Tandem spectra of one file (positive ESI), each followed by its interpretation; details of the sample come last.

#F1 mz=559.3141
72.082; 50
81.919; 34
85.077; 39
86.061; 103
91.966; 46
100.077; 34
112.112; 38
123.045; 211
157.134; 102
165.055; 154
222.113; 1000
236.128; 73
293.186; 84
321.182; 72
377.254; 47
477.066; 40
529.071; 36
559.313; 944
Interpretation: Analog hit: Kukoamine B | NCCCN(CCCCNCCCNC(=O)CCc1ccc(O)c(O)c1)C(=O)CCc1ccc(O)c(O)c1 | [M+H]+ | delta +27.9949 | +CO. Likely C29H42N4O7, observed as [M+H]+. The formula is firmer than the structure. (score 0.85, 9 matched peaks). RT = 65 s.
Fragment ions: m/z 559.313 precursor; m/z 321.182 C17H25N2O4+; m/z 293.186 C16H25N2O3+; m/z 222.113 C12H16NO3+; m/z 165.055 C9H9O3+; m/z 157.134 C8H17N2O+; m/z 123.045 C7H7O2+; m/z 112.112 C7H14N+; m/z 86.061 C4H8NO+; m/z 72.082 C4H10N+

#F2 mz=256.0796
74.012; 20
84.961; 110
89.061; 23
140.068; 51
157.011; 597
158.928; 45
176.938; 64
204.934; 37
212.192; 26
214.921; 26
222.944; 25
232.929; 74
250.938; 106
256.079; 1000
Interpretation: Ion C9H15NNaO6+, likely [M+Na]+ of C9H15NO6; structure open. Class: Carboxylic acids and derivatives. RT = 50 s.
Candidates for C9H15NO6 [M+Na]+, with the chance of each: CC(C)C(NC(=O)C(O)CC(=O)O)C(=O)O 46%; 2-(2-amino-3-methylbutanoyl)oxybutanedioic acid, CC(C)C(N)C(=O)OC(CC(=O)O)C(=O)O 8%; CC(C)C(NC(=O)CC(O)C(=O)O)C(=O)O 6%; 2-[[2-(carboxymethoxy)acetyl]amino]-3-methylbutanoic acid, CC(C)C(NC(=O)COCC(=O)O)C(=O)O (in silico) 6%; not listed 34%
Fragment ions: m/z 256.079 precursor; m/z 157.011 C4H6NaO5+ (C5H9NO lost); m/z 140.068 C5H11NNaO2+ (C4H4O4 lost)

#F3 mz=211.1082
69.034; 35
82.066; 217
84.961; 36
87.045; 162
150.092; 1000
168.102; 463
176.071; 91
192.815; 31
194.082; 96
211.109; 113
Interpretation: Ion C10H15N2O3+, likely [M+H]+ of C10H14N2O3; structure open. RT = 65 s.
Fragment ions: m/z 211.109 precursor; m/z 194.082 C10H12NO3+ (NH3 lost); m/z 176.071 C10H10NO2+ (H2O + NH3 lost); m/z 168.102 C9H14NO2+ (HNCO lost); m/z 150.092 C9H12NO+ (CH3NO2 lost); m/z 87.045 C4H7O2+ (C6H8N2O lost); m/z 82.066 C5H8N+ (C5H7NO3 lost)

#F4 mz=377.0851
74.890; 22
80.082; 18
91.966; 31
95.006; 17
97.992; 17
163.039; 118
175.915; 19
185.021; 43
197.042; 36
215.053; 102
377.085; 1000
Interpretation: Ion C16H18NaO9+, likely [M+Na]+ of C16H18O9; structure open. Class: Organooxygen compounds. RT = 59 s.
Candidates for C16H18O9 [M+Na]+, with the chance of each: 1-Caffeoylquinic acid, O=C(C=Cc1ccc(O)c(O)c1)OC1(C(=O)O)CC(O)C(O)C(O)C1 12%; Cryptochlorogenic acid, O=C(C=Cc1ccc(O)c(O)c1)OC1C(O)CC(O)(C(=O)O)CC1O 12%; not listed 76%
Fragment ions: m/z 377.085 precursor; m/z 215.053 C7H12NaO6+ (C9H6O3 lost); m/z 197.042 C7H10NaO5+ (C9H8O4 lost); m/z 185.021 C9H6NaO3+ (C7H12O6 lost); m/z 163.039 C9H7O3+

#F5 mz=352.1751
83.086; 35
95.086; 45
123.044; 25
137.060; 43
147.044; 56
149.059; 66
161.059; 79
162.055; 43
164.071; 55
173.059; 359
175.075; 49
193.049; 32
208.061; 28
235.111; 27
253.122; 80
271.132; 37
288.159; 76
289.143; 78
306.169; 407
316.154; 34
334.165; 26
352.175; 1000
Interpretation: Ion C18H26NO6+, likely [M+H]+ of C18H25NO6; structure open. RT = 72 s.
Candidates for C18H25NO6 [M+H]+, with the chance of each: O=C(O)CCCCCCCC1NC(C(=O)O)Cc2cc(O)c(O)cc21 (in silico) 15%; not listed 85%
Fragment ions: m/z 352.175 precursor; m/z 334.165 C18H24NO5+ (H2O lost); m/z 316.154 C18H22NO4+ (2 H2O lost); m/z 306.169 C17H24NO4+ (CH2O2 lost); m/z 289.143 C17H21O4+ (CH5NO2 lost); m/z 288.159 C17H22NO3+ (CH2O2 + H2O lost); m/z 253.122 C17H17O2+ (CH9NO4 lost); m/z 235.111 C17H15O+ (CH11NO5 lost); m/z 208.061 C10H10NO4+ (C8H16O2 lost); m/z 193.049 C10H9O4+ (C8H17NO2 lost); m/z 175.075 C11H11O2+ (C7H15NO4 lost); m/z 173.059 C11H9O2+ (C7H17NO4 lost); m/z 164.071 C9H10NO2+ (C9H16O4 lost); m/z 162.055 C9H8NO2+ (C9H18O4 lost); m/z 161.059 C10H9O2+ (C8H17NO4 lost); m/z 149.059 C9H9O2+; m/z 147.044 C9H7O2+; m/z 137.060 C8H9O2+; m/z 123.044 C7H7O2+; m/z 95.086 C7H11+; m/z 83.086 C6H11+

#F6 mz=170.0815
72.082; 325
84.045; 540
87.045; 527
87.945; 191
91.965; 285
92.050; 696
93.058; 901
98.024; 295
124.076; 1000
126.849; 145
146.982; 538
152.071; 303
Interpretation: The ion is C8H12NO3+. May be an in-source fragment. RT = 50 s.
Fragment ions: m/z 152.071 C8H10NO2+ (H2O lost); m/z 124.076 C7H10NO+ (CH2O2 lost); m/z 98.024 C4H4NO2+ (C4H8O lost); m/z 93.058 C6H7N+•; m/z 92.050 C6H6N+ (C2H6O3 lost); m/z 87.045 C4H7O2+ (C4H5NO lost); m/z 84.045 C4H6NO+ (C4H6O2 lost); m/z 72.082 C4H10N+ (C4H2O3 lost)

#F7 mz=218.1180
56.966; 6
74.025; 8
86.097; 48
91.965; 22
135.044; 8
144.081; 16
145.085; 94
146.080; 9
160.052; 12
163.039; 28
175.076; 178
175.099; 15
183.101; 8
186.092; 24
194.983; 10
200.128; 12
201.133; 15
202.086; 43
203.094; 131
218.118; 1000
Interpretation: The ion is C13H16NO2+. RT = 58 s.
Fragment ions: m/z 218.118 precursor; m/z 203.094 C12H13NO2+•; m/z 202.086 C12H12NO2+ (CH4 lost); m/z 186.092 C12H12NO+ (CH4O lost); m/z 175.076 C11H11O2+ (C2H5N lost); m/z 144.081 C10H10N+ (C3H6O2 lost); m/z 135.044 C8H7O2+ (C5H9N lost); m/z 86.097 C5H12N+ (C8H4O2 lost); m/z 74.025 C2H4NO2+ (C11H12 lost)

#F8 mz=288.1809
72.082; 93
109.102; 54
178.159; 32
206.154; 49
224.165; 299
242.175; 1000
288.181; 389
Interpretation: Ion C14H26NO5+, likely [M+H]+ of C14H25NO5; structure open. RT = 63 s.
Fragment ions: m/z 288.181 precursor; m/z 242.175 C13H24NO3+ (CH2O2 lost); m/z 224.165 C13H22NO2+ (CH2O2 + H2O lost); m/z 206.154 C13H20NO+ (CH6O4 lost); m/z 109.102 C8H13+ (C6H13NO5 lost); m/z 72.082 C4H10N+

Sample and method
Species: Solanum tuberosum
Instrument: Orbitrap
Material: tuber skin (periderm)
Extract: methanol with 1% acetic acid
